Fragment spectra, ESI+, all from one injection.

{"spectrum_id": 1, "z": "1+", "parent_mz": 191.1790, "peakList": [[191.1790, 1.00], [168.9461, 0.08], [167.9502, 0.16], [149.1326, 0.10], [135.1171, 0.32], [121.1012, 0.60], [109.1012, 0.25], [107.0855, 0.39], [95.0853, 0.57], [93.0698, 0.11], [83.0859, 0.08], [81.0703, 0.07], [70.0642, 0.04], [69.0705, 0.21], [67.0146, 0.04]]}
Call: Composition C14H23+; not identified further. Eluted at 7.7 min.
Peak formulas, by exact mass: 69.0705: C5H9+; 81.0703: C6H9+; 83.0859: C6H11+; 93.0698: C7H9+ loss of C7H14; 95.0853: C7H11+ loss of C7H12; 107.0855: C8H11+ loss of C6H12; 109.1012: C8H13+ loss of C6H10; 121.1012: C9H13+ loss of C5H10; 135.1171: C10H15+ loss of C4H8; 149.1326: C11H17+ loss of C3H6; 191.1790: C14H23+ precursor

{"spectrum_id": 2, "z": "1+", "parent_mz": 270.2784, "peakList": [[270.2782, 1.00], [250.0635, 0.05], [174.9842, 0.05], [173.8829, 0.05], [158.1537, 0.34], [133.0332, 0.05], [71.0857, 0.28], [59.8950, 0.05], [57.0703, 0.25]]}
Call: Ion C17H36NO+, likely [M+H]+ of C17H35NO; structure open. Eluted at 7.9 min.
Peak formulas, by exact mass: 57.0703: C4H9+; 71.0857: C5H11+; 158.1537: C9H20NO+; 270.2782: C17H36NO+ precursor
Ranked candidates for C17H35NO [M+H]+: N,N-bis(2-ethylhexyl)formamide, CCCCC(CC)CN(C=O)CC(CC)CCCC 0.28; N,N-dioctylformamide, CCCCCCCCN(C=O)CCCCCCCC 0.06; N-octylnonanamide, CCCCCCCCNC(=O)CCCCCCCC 0.04; other 0.62

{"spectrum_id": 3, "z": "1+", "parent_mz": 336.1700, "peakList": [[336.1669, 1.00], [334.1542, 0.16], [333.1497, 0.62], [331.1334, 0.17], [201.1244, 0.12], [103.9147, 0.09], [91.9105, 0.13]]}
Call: No confident match or formula. Eluted at 7.9 min.

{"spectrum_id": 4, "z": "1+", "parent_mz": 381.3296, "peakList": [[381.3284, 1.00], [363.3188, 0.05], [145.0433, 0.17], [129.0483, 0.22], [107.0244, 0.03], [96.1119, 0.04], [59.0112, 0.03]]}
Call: No confident match or formula. Eluted at 7.9 min.

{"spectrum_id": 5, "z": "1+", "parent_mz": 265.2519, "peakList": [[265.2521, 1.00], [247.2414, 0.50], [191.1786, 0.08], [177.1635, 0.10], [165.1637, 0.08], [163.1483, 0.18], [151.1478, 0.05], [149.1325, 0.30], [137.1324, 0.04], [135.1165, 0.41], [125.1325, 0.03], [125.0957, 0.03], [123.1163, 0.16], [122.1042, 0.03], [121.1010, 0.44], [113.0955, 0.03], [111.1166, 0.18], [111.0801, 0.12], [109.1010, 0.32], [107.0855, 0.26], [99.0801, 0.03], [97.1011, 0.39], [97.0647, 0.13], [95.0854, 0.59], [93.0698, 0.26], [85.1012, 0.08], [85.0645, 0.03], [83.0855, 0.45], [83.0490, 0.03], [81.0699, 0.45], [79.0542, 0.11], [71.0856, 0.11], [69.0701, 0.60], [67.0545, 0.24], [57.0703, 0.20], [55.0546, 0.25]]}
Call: [M+H-H2O]+ of FA 18:1, C18H34O2; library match, given at the level the spectrum supports. Double-bond position and branching are not determined. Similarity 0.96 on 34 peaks. Eluted at 8.0 min.
Peak formulas, by exact mass: 55.0546: C4H7+; 57.0703: C4H9+; 67.0545: C5H7+; 69.0701: C5H9+; 71.0856: C5H11+; 79.0542: C6H7+; 81.0699: C6H9+; 83.0855: C6H11+; 85.0645: C5H9O+; 85.1012: C6H13+; 93.0698: C7H9+; 95.0854: C7H11+; 97.0647: C6H9O+; 97.1011: C7H13+; 99.0801: C6H11O+; 107.0855: C8H11+; 109.1010: C8H13+; 111.0801: C7H11O+; 111.1166: C8H15+; 121.1010: C9H13+; 123.1163: C9H15+; 125.0957: C8H13O+; 125.1325: C9H17+; 135.1165: C10H15+; 137.1324: C10H17+; 149.1325: C11H17+; 151.1478: C11H19+; 163.1483: C12H19+; 165.1637: C12H21+; 177.1635: C13H21+ loss of C5H12O; 191.1786: C14H23+ loss of C4H10O; 247.2414: C18H31+ loss of H2O; 265.2521: C18H33O+ precursor

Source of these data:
Source: Mus musculus
Acquired on: Q Exactive
Study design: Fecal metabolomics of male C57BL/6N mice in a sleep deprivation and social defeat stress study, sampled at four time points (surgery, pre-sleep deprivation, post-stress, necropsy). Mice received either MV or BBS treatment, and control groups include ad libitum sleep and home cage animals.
Time: pre sleep deprivation
Material: stool
Treatment: MV
Strain: C57BL/6N
Latitude and longitude as deposited: 42.06 N, 87.67 W
Sleep: sleep deprivation
Method: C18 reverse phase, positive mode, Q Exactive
Extract: methanol-water (1:1)
Dataset: ONR Primary - Stool
Keywords: sleep, GNPS, ONR, Stool, Metabolomics
